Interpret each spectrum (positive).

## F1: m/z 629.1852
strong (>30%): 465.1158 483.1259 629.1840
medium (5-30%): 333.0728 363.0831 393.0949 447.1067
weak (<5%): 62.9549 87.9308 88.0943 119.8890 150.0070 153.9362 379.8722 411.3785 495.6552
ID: [M+Na]+ of C29H34O14: embinin, COc1ccc(-c2cc(=O)c3c(O)c(C4OC(CO)C(O)C(O)C4OC4OC(C)C(O)C(O)C4O)c(OC)cc3o2)cc1, or an isomer much like it. Likely class: Flavonoids. Estimated probability 0.95. It comes off at 5.3 min.
Ranked candidates for C29H34O14 [M+Na]+: 0.38 embinin, COc1ccc(-c2cc(=O)c3c(O)c(C4OC(CO)C(O)C(O)C4OC4OC(C)C(O)C(O)C4O)c(OC)cc3o2)cc1 | 0.62 something else

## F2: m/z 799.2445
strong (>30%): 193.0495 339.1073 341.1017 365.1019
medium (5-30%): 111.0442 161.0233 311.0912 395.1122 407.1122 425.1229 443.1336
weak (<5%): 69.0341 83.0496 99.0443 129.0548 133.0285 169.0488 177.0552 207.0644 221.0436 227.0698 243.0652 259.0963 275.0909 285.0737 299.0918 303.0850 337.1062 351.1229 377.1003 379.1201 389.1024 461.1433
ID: C39H43O18+; most likely C39H42O18 as [M+H]+. No structure assigned. Likely class: Flavonoids. Estimated probability 0.99. It comes off at 5.4 min.

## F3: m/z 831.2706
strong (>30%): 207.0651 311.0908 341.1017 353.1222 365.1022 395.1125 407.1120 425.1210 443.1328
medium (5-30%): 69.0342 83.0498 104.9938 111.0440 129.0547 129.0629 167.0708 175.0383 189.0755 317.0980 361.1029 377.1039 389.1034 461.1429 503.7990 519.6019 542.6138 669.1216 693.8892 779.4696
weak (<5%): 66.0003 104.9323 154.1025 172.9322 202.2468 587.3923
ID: C40H47O19+; most likely C40H46O19 as [M+H]+. No structure assigned. Likely class: Flavonoids. Estimated probability 0.92. It comes off at 5.4 min.

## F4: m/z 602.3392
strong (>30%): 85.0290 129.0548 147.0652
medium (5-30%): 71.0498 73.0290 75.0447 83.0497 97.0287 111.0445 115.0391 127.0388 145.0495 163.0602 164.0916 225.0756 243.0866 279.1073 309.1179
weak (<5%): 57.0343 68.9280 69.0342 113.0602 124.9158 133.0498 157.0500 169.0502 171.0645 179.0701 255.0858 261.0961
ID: C26H52NO14+; most likely C26H48O14 as [M+NH4]+. No structure assigned. Estimated probability 0.99. It comes off at 5.4 min.

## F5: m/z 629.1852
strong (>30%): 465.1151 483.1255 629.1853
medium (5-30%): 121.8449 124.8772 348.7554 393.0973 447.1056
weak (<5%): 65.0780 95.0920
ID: [M+Na]+ of C29H34O14: embinin, COc1ccc(-c2cc(=O)c3c(O)c(C4OC(CO)C(O)C(O)C4OC4OC(C)C(O)C(O)C4O)c(OC)cc3o2)cc1, or an isomer much like it. Likely class: Flavonoids. Estimated probability 0.95. It comes off at 5.4 min.
Ranked candidates for C29H34O14 [M+Na]+: 0.38 embinin, COc1ccc(-c2cc(=O)c3c(O)c(C4OC(CO)C(O)C(O)C4OC4OC(C)C(O)C(O)C4O)c(OC)cc3o2)cc1 | 0.62 something else

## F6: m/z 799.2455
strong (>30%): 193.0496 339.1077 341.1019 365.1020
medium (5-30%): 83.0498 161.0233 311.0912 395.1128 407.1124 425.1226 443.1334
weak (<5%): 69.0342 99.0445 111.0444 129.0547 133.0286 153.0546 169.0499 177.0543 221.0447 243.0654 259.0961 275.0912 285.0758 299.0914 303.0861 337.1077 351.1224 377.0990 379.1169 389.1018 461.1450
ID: C39H43O18+; most likely C39H42O18 as [M+H]+. No structure assigned. Likely class: Flavonoids. Estimated probability 0.99. It comes off at 5.4 min.

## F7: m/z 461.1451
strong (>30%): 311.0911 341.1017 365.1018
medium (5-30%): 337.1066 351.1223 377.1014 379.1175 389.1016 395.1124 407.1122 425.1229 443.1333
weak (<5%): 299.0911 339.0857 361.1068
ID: Ion formula C23H25O10+; adduct and structure open. Estimated probability 1.00. It comes off at 5.4 min.

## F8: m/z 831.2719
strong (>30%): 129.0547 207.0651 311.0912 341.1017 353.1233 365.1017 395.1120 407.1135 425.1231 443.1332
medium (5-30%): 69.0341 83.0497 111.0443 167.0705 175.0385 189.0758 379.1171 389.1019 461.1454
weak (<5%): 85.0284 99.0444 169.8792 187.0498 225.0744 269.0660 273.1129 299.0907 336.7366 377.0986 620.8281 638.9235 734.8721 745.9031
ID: C40H47O19+; most likely C40H46O19 as [M+H]+. No structure assigned. Likely class: Flavonoids. Estimated probability 0.94. It comes off at 5.4 min.

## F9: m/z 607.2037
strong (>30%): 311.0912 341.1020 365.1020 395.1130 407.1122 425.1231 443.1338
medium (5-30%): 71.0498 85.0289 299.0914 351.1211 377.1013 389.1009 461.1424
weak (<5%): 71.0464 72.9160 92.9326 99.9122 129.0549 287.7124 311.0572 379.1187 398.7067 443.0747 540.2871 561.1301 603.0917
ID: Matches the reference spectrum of embinin. Formula C29H34O14, ion [M+H]+, structure COc1ccc(-c2cc(=O)c3c(O)c(C4OC(CO)C(O)C(O)C4OC4OC(C)C(O)C(O)C4O)c(OC)cc3o2)cc1. Stereochemistry is not determined. Belongs to Phenylpropanoids and polyketides > Flavonoids. It comes off at 5.4 min.

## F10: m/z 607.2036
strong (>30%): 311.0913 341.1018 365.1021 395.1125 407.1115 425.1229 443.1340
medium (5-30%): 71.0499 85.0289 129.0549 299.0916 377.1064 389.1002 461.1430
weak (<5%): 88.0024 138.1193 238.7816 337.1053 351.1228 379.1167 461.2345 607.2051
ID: C29H34O14, seen as [M+H]+. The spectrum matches embinin, COc1ccc(-c2cc(=O)c3c(O)c(C4OC(CO)C(O)C(O)C4OC4OC(C)C(O)C(O)C4O)c(OC)cc3o2)cc1 (MSI level 2). A positional isomer or stereoisomer could give the same spectrum. Class: Phenylpropanoids and polyketides / Flavonoids. It comes off at 5.4 min.

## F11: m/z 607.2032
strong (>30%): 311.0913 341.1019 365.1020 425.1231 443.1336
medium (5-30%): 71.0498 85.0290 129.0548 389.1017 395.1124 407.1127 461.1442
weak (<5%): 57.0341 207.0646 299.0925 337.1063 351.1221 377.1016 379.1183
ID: Level 2: embinin | C29H34O14 | [M+H]+ | COc1ccc(-c2cc(=O)c3c(O)c(C4OC(CO)C(O)C(O)C4OC4OC(C)C(O)C(O)C4O)c(OC)cc3o2)cc1 A positional isomer or stereoisomer could give the same spectrum. Class: Phenylpropanoids and polyketides > Flavonoids. It comes off at 5.3 min.

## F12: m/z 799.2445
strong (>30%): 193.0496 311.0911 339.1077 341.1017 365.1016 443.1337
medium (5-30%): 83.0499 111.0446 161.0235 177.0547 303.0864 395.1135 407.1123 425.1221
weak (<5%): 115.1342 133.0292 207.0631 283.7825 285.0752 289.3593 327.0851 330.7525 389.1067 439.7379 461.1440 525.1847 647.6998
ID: C39H43O18+; most likely C39H42O18 as [M+H]+. No structure assigned. Likely class: Flavonoids. Estimated probability 0.99. It comes off at 5.4 min.

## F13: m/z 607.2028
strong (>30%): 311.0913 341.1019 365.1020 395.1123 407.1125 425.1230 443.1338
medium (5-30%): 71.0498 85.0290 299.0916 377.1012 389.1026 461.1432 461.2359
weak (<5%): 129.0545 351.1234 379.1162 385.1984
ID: Neutral formula C29H34O14 ([M+H]+); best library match embinin, SMILES COc1ccc(-c2cc(=O)c3c(O)c(C4OC(CO)C(O)C(O)C4OC4OC(C)C(O)C(O)C4O)c(OC)cc3o2)cc1. A positional isomer or stereoisomer could give the same spectrum. Class: Phenylpropanoids and polyketides > Flavonoids. It comes off at 5.4 min.

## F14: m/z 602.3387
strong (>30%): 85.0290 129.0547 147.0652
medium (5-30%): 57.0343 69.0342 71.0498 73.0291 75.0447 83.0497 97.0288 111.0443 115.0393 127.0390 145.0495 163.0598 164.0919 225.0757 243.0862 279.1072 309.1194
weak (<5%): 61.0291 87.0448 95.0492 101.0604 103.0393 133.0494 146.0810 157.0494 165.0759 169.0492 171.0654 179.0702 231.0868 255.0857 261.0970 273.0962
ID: C26H52NO14+; most likely C26H48O14 as [M+NH4]+. No structure assigned. Estimated probability 0.99. It comes off at 5.4 min.

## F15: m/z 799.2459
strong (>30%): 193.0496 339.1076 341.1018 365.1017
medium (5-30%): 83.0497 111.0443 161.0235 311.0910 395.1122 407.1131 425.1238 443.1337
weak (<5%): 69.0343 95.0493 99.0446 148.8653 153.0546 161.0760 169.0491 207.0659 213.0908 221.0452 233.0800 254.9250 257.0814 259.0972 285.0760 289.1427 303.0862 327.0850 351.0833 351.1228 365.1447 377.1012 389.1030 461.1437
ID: C39H43O18+; most likely C39H42O18 as [M+H]+. No structure assigned. Likely class: Flavonoids. Estimated probability 0.99. It comes off at 5.3 min.

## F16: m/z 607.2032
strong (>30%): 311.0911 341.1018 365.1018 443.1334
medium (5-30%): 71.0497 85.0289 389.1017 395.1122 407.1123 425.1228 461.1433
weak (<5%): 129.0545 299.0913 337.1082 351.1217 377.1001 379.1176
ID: Neutral formula C29H34O14 ([M+H]+); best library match embinin, SMILES COc1ccc(-c2cc(=O)c3c(O)c(C4OC(CO)C(O)C(O)C4OC4OC(C)C(O)C(O)C4O)c(OC)cc3o2)cc1. Isomers are not excluded. Compound class: Phenylpropanoids and polyketides > Flavonoids. It comes off at 5.4 min.

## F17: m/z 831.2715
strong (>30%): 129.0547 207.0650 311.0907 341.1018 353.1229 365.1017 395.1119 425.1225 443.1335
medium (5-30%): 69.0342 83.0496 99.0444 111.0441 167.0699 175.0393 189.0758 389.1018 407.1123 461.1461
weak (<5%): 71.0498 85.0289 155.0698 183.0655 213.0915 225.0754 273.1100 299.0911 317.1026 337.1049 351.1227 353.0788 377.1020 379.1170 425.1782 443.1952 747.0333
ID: C40H47O19+; most likely C40H46O19 as [M+H]+. No structure assigned. Likely class: Flavonoids. Estimated probability 0.93. It comes off at 5.4 min.

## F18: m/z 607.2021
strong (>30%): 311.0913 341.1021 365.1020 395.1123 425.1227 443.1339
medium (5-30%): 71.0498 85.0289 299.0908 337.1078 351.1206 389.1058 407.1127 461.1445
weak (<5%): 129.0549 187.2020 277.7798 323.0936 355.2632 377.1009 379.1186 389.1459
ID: Putatively embinin (C29H34O14, [M+H]+): COc1ccc(-c2cc(=O)c3c(O)c(C4OC(CO)C(O)C(O)C4OC4OC(C)C(O)C(O)C4O)c(OC)cc3o2)cc1 Stereochemistry is not determined. (Phenylpropanoids and polyketides / Flavonoids). It comes off at 5.4 min.

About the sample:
Sample origin: Anthurium andraeanum
Mass spectrometer: Orbitrap Fusion
Setting: botanical garden, adult live plants
Material: leaf
Study: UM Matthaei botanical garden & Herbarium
